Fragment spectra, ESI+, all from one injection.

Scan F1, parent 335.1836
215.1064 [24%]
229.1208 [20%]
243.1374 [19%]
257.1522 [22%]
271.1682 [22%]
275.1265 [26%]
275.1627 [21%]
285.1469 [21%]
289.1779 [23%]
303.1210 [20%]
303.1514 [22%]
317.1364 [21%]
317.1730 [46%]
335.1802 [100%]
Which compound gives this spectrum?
Unknown. tR 444 s.

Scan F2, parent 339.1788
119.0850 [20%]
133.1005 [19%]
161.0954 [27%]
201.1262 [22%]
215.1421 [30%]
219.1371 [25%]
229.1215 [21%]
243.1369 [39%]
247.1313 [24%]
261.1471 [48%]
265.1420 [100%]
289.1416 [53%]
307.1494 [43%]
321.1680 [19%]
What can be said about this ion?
Likely formula C18H26O6 ([M+H]+, ion C18H27O6+). tR 453 s.
Peak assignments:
m/z 119.0850 C9H11+
m/z 133.1005 C10H13+
m/z 161.0954 C11H13O+
m/z 201.1262 C14H17O+
m/z 215.1421 C15H19O+
m/z 219.1371 C14H19O2+
m/z 229.1215 C15H17O2+
m/z 243.1369 C16H19O2+ loss of C2H8O4
m/z 247.1313 C15H19O3+ loss of C3H8O3
m/z 261.1471 C16H21O3+ loss of C2H6O3
m/z 265.1420 C15H21O4+ loss of C3H6O2
m/z 289.1416 C17H21O4+ loss of CH6O2
m/z 321.1680 C18H25O5+ loss of H2O

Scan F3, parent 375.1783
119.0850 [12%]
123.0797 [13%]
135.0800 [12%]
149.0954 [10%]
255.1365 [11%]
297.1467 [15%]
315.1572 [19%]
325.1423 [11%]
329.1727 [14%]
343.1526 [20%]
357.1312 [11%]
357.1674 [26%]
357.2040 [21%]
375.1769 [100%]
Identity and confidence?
Ion formula C21H27O6+; adduct and structure open. tR 450 s.
Peak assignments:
m/z 119.0850 C9H11+
m/z 123.0797 C8H11O+
m/z 135.0800 C9H11O+
m/z 149.0954 C10H13O+
m/z 255.1365 C17H19O2+
m/z 297.1467 C19H21O3+ loss of C2H6O3
m/z 315.1572 C19H23O4+ loss of C2H4O2
m/z 325.1423 C20H21O4+ loss of CH6O2
m/z 329.1727 C20H25O4+ loss of CH2O2
m/z 343.1526 C20H23O5+ loss of CH4O
m/z 357.1674 C21H25O5+ loss of H2O
m/z 375.1769 C21H27O6+ (precursor)

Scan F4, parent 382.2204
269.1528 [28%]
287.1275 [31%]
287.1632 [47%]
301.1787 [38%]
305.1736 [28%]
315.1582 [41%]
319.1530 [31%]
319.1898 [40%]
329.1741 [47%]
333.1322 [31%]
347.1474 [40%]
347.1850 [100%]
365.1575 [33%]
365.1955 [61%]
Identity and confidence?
Likely formula C20H28O6 ([M+NH4]+, ion C20H32NO6+). tR 454 s.
Peak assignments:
m/z 269.1528 C18H21O2+
m/z 287.1275 C17H19O4+ loss of C3H13NO2
m/z 287.1632 C18H23O3+ loss of C2H9NO3
m/z 301.1787 C19H25O3+ loss of CH7NO3
m/z 305.1736 C18H25O4+ loss of C2H7NO2
m/z 315.1582 C19H23O4+ loss of CH9NO2
m/z 319.1530 C18H23O5+ loss of C2H9NO
m/z 319.1898 C19H27O4+ loss of CH5NO2
m/z 329.1741 C20H25O4+ loss of 2 H2O + NH3
m/z 347.1850 C20H27O5+ loss of H2O + NH3
m/z 365.1955 C20H29O6+ loss of NH3

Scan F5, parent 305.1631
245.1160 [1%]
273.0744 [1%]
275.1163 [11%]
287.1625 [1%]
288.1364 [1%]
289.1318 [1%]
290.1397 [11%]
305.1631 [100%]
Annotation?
Likely formula C20H20N2O ([M+H]+, ion C20H21N2O+). tR 442 s.
Chance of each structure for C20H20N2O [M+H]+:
0.12 Cc1coc2c3ccc4c(c3c3[nH]cnc3c12)CCCC4(C)C
0.88 something else
Peak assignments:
m/z 275.1163 C18H15N2O+ loss of C2H6
m/z 288.1364 C20H18NO+ loss of NH3
m/z 289.1318 C19H17N2O+ loss of CH4
m/z 290.1397 C19H18N2O+•
m/z 305.1631 C20H21N2O+ (precursor)

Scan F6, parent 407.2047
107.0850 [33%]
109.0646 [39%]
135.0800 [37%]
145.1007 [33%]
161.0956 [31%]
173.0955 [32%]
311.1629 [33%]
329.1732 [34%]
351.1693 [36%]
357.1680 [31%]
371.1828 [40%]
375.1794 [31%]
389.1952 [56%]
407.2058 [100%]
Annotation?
Likely formula C22H30O7 ([M+H]+, ion C22H31O7+). tR 447 s.
Peak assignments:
m/z 107.0850 C8H11+
m/z 109.0646 C7H9O+
m/z 135.0800 C9H11O+
m/z 145.1007 C11H13+
m/z 161.0956 C11H13O+
m/z 173.0955 C12H13O+
m/z 311.1629 C20H23O3+ loss of C2H8O4
m/z 329.1732 C20H25O4+ loss of C2H6O3
m/z 357.1680 C21H25O5+ loss of CH6O2
m/z 371.1828 C22H27O5+ loss of 2 H2O
m/z 375.1794 C21H27O6+ loss of CH4O
m/z 389.1952 C22H29O6+ loss of H2O
m/z 407.2058 C22H31O7+ (precursor)

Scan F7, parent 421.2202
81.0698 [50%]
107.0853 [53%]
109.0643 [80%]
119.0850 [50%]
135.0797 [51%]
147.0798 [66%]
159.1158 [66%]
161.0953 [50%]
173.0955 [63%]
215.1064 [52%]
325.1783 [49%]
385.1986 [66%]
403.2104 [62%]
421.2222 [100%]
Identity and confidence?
Tentative composition C23H33O7+. tR 445 s.
Peak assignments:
m/z 81.0698 C6H9+
m/z 107.0853 C8H11+
m/z 109.0643 C7H9O+
m/z 119.0850 C9H11+
m/z 135.0797 C9H11O+
m/z 147.0798 C10H11O+
m/z 159.1158 C12H15+
m/z 161.0953 C11H13O+
m/z 173.0955 C12H13O+
m/z 215.1064 C14H15O2+
m/z 325.1783 C21H25O3+ loss of C2H8O4
m/z 385.1986 C23H29O5+ loss of 2 H2O
m/z 403.2104 C23H31O6+ loss of H2O
m/z 421.2222 C23H33O7+ (precursor)

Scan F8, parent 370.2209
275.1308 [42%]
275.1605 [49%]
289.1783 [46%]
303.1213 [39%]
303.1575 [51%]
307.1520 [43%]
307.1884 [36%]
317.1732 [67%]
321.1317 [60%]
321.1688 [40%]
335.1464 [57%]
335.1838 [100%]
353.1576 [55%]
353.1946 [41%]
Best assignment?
Ion formula C19H32NO6+; adduct and structure open. tR 452 s.
Peak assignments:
m/z 289.1783 C18H25O3+ loss of CH7NO3
m/z 303.1575 C18H23O4+ loss of CH9NO2
m/z 307.1520 C17H23O5+ loss of C2H9NO
m/z 307.1884 C18H27O4+ loss of CH5NO2
m/z 317.1732 C19H25O4+ loss of 2 H2O + NH3
m/z 321.1688 C18H25O5+ loss of CH7NO
m/z 335.1838 C19H27O5+ loss of H2O + NH3
m/z 353.1946 C19H29O6+ loss of NH3

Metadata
Source given for the study: environmental samples
Mass spectrometer: Q Exactive
Material: soil dissolved organic matter
Method: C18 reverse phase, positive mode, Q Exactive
Extract: solid phase extraction (PPL), methanol
Data set: Soil DOM
MassIVE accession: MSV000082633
